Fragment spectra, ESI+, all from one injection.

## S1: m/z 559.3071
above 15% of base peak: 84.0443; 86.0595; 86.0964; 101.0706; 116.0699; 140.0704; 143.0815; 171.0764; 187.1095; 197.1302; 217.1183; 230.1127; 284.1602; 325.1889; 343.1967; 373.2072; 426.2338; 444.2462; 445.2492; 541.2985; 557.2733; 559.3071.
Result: C24H43N6O9+; most likely C24H42N6O9 as [M+H]+. No structure assigned. Retention time: 51 s.
Fragment ions: m/z 84.0443 C4H6NO+ | m/z 86.0595 C4H8NO+ | m/z 86.0964 C5H12N+ | m/z 101.0706 C4H9N2O+ | m/z 116.0699 C5H10NO2+ | m/z 140.0704 C7H10NO2+ | m/z 143.0815 C6H11N2O2+ | m/z 171.0764 C7H11N2O3+ | m/z 187.1095 C11H13N3+• | m/z 230.1127 C9H16N3O4+ | m/z 284.1602 C13H22N3O4+ | m/z 325.1889 C17H27NO5+• | m/z 373.2072 C16H29N4O6+ loss of C8H14N2O3 | m/z 426.2338 C19H32N5O6+ loss of C5H11NO3 | m/z 444.2462 C19H34N5O7+ loss of C5H9NO2 | m/z 541.2985 C24H41N6O8+ loss of H2O | m/z 559.3071 precursor

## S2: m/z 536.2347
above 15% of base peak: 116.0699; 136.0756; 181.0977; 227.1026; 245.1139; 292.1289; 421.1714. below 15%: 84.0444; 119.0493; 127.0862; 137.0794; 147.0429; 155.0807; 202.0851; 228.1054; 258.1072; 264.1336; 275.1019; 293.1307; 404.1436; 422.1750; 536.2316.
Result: C24H34N5O9+; most likely C24H33N5O9 as [M+H]+. No structure assigned. Retention time: 56 s.
Fragment ions: m/z 84.0444 C4H6NO+ | m/z 116.0699 C5H10NO2+ | m/z 119.0493 C8H7O+ | m/z 127.0862 C6H11N2O+ | m/z 136.0756 C8H10NO+ | m/z 147.0429 C9H7O2+ | m/z 155.0807 C7H11N2O2+ | m/z 181.0977 C9H13N2O2+ | m/z 202.0851 C12H12NO2+ | m/z 227.1026 C10H15N2O4+ | m/z 245.1139 C10H17N2O5+ | m/z 258.1072 C10H16N3O5+ | m/z 264.1336 C13H18N3O3+ | m/z 275.1019 C14H15N2O4+ | m/z 292.1289 C14H18N3O4+ | m/z 404.1436 C19H22N3O7+ loss of C5H12N2O2 | m/z 421.1714 C19H25N4O7+ loss of C5H9NO2 | m/z 536.2316 precursor
Possible structures for C24H33N5O9 [M+H]+ (probability): NC(=O)CCC(NC(=O)C(N)Cc1ccc(O)cc1)C(=O)NC(CCC(=O)O)C(=O)N1CCCC1C(=O)O (in silico) 0.23 | not listed 0.77

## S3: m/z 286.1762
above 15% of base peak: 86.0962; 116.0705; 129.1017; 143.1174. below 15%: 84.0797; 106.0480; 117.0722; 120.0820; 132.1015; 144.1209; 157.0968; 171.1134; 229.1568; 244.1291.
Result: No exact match. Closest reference: Leucylproline, CC(C)CC(N)C(=O)N1CCCC1C(=O)O ([M+H]+ 229.1547), shifted by +57.0215 (+C2H3NO). 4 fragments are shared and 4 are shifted. That gives C13H23N3O4 ([M+H]+). The link is tentative. Retention time: 83 s.
Fragment ions: m/z 84.0797 C5H10N+ | m/z 86.0962 C5H12N+ | m/z 116.0705 C5H10NO2+ loss of C8H14N2O2 | m/z 129.1017 C6H13N2O+ loss of C7H11NO3 | m/z 132.1015 C6H14NO2+ loss of C7H10N2O2 | m/z 143.1174 C7H15N2O+ loss of C6H9NO3

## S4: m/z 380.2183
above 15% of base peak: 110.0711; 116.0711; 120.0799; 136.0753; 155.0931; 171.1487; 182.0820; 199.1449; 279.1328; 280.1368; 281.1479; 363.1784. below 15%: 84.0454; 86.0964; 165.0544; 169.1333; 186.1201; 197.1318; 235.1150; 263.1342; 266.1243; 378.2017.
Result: C19H30N3O5+; most likely C19H29N3O5 as [M+H]+. No structure assigned. Likely class: Polypeptides. Retention time: 88 s.
Fragment ions: m/z 84.0454 C4H6NO+ | m/z 86.0964 C5H12N+ | m/z 110.0711 C5H8N3+ | m/z 116.0711 C5H10NO2+ | m/z 136.0753 C8H10NO+ | m/z 165.0544 C9H9O3+ | m/z 169.1333 C9H17N2O+ | m/z 171.1487 C9H19N2O+ | m/z 182.0820 C9H12NO3+ loss of C10H18N2O2 | m/z 197.1318 C15H17+ loss of C4H13N3O5 | m/z 199.1449 C10H19N2O2+ loss of C9H11NO3 | m/z 266.1243 C13H18N2O4+• | m/z 279.1328 C14H19N2O4+ loss of C5H11NO | m/z 281.1479 C14H21N2O4+ loss of C5H9NO
Possible structures for C19H29N3O5 [M+H]+ (probability): Val-Val-Tyr, CC(C)C(N)C(=O)NC(C(=O)NC(Cc1ccc(O)cc1)C(=O)O)C(C)C 0.53 | not listed 0.47

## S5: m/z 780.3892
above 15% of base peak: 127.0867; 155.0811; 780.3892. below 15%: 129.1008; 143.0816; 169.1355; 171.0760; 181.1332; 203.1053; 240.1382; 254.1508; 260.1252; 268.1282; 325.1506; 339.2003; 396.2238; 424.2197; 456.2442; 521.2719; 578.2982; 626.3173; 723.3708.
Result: C34H54N9O12+; most likely C34H53N9O12 as [M+H]+. No structure assigned. Likely class: Polypeptides. Retention time: 103 s.
Fragment ions: m/z 127.0867 C6H11N2O+ | m/z 143.0816 C6H11N2O2+ | m/z 155.0811 C7H11N2O2+ | m/z 171.0760 C7H11N2O3+ | m/z 181.1332 C10H17N2O+ | m/z 203.1053 C13H15O2+ | m/z 240.1382 C16H18NO+ | m/z 780.3892 precursor

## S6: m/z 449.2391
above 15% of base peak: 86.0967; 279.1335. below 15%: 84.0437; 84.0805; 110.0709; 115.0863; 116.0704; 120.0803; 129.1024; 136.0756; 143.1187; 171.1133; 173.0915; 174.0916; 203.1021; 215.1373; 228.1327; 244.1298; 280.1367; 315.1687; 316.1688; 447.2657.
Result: C22H33N4O6+; most likely C22H32N4O6 as [M+H]+. No structure assigned. Retention time: 132 s.
Fragment ions: m/z 84.0805 C5H10N+ | m/z 86.0967 C5H12N+ | m/z 129.1024 C6H13N2O+ | m/z 136.0756 C8H10NO+ | m/z 171.1133 C8H15N2O2+ | m/z 173.0915 C7H13N2O3+ | m/z 203.1021 C8H15N2O4+ | m/z 279.1335 C14H19N2O4+ loss of C8H14N2O2 | m/z 315.1687 C18H23N2O3+ loss of C4H10N2O3

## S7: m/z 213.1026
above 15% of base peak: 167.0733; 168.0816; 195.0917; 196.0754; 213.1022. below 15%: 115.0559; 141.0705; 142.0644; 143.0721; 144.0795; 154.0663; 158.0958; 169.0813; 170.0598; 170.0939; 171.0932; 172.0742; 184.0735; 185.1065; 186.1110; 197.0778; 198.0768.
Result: C13H13N2O+; most likely C13H12N2O as [M+H]+. No structure assigned. Retention time: 172 s.
Fragment ions: m/z 141.0705 C11H9+ loss of C2H4N2O | m/z 142.0644 C10H8N+ loss of C3H5NO | m/z 144.0795 C10H10N+ loss of C3H3NO | m/z 158.0958 C11H12N+ loss of C2HNO | m/z 167.0733 C12H9N+• | m/z 168.0816 C12H10N+ loss of CH3NO | m/z 170.0598 C11H8NO+ loss of C2H5N | m/z 172.0742 C11H10NO+ loss of C2H3N | m/z 185.1065 C12H13N2+ loss of CO | m/z 195.0917 C13H11N2+ loss of H2O | m/z 196.0754 C13H10NO+ loss of NH3 | m/z 213.1022 precursor
Possible structures for C13H12N2O [M+H]+ (probability): 2-(1H-indol-3-yl)-2,3-dihydro-1H-pyridin-4-one, O=C1C=CNC(c2c[nH]c3ccccc23)C1 0.06 | 1-(4,9-dihydro-3H-pyrido[3,4-b]indol-1-yl)ethanone, CC(=O)C1=NCCc2c1[nH]c1ccccc21 0.04 | not listed 0.90

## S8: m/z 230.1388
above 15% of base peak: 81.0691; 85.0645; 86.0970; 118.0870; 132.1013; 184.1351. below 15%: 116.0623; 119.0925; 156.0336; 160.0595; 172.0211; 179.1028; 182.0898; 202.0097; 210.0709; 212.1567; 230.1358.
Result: C11H20NO4+; most likely C11H19NO4 as [M+H]+. No structure assigned. Likely class: Carboxylic acids and derivatives. Retention time: 189 s.
Fragment ions: m/z 81.0691 C6H9+ loss of C5H11NO4 | m/z 85.0645 C5H9O+ loss of C6H11NO3 | m/z 86.0970 C5H12N+ loss of C6H8O4 | m/z 118.0870 C5H12NO2+ loss of C6H8O2 | m/z 132.1013 C6H14NO2+ loss of C5H6O2 | m/z 160.0595 C6H10NO4+ loss of C5H10 | m/z 230.1358 precursor
Possible structures for C11H19NO4 [M+H]+ (probability): 3-methyl-2-(5-oxohexanoylamino)butanoic acid, CC(=O)CCCC(=O)NC(C(=O)O)C(C)C 0.15 | CCC(C)C(=O)C(=O)NC(C(=O)O)C(C)C (in silico) 0.06 | 3-methyl-2-[(4-methyl-2-oxopentanoyl)amino]butanoic acid, CC(C)CC(=O)C(=O)NC(C(=O)O)C(C)C (in silico) 0.03 | not listed 0.76

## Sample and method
Species named by the depositors: Homo sapiens
Instrument: maXis
Extract: SPE, 100% methanol elution
Medium: brain heart infusion broth
Setting: aerobic
Material: culture supernatant
Method: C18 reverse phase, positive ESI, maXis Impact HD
Dataset: HMP cultures full set
